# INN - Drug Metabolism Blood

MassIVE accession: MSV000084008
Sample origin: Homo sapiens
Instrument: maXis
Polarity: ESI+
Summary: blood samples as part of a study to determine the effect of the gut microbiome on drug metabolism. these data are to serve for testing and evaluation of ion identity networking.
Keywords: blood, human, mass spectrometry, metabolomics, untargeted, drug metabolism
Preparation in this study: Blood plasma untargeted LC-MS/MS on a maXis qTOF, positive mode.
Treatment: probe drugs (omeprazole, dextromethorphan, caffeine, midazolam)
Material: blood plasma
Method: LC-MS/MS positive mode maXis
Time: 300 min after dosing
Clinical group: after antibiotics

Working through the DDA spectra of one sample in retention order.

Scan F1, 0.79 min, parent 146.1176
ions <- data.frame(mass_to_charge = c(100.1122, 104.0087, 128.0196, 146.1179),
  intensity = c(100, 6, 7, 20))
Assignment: The ion is C7H16NO2+. Likely class: Carboxylic acids and derivatives. Confidence 1.00.
Peaks:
- 100.1122 C6H14N+ (loss of CH2O2)
- 146.1179 C7H16NO2+ (precursor)

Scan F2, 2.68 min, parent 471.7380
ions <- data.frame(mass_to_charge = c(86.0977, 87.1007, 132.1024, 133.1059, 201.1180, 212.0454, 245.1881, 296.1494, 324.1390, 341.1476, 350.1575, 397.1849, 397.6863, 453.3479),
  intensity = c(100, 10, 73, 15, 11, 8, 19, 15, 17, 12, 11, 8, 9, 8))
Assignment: Unassigned.

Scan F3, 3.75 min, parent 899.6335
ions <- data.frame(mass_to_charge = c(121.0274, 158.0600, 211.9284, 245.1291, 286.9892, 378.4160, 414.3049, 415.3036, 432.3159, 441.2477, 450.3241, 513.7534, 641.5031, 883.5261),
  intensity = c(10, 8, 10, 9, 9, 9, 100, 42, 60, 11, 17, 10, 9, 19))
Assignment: The ion is C52H87N2O10+. Likely class: Steroids and steroid derivatives. Confidence 1.00.
Chance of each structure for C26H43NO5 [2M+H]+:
- Glycoursodeoxycholic acid, CC(CCC(=O)NCC(=O)O)C1CCC2C3C(O)CC4CC(O)CCC4(C)C3CCC12C, p=26%
- glycodeoxycholic acid, CC(CCC(=O)NCC(=O)O)C1CCC2C3CCC4CC(O)CCC4(C)C3CC(O)C12C, p=12%
- Glycohyodeoxycholic acid, CC(CCC(=O)NCC(=O)O)C1CCC2C3CC(O)C4CC(O)CCC4(C)C3CCC12C, p=6%
- CC(CCC(=O)NCOC=O)C1CCC2C3C(O)CC4CC(O)CCC4(C)C3CCC12C, p=4%
- other, p=52%
Peaks:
- 121.0274 C7H5O2+
- 158.0600 C10H8NO+
- 245.1291 C14H17N2O2+
- 450.3241 C26H44NO5+
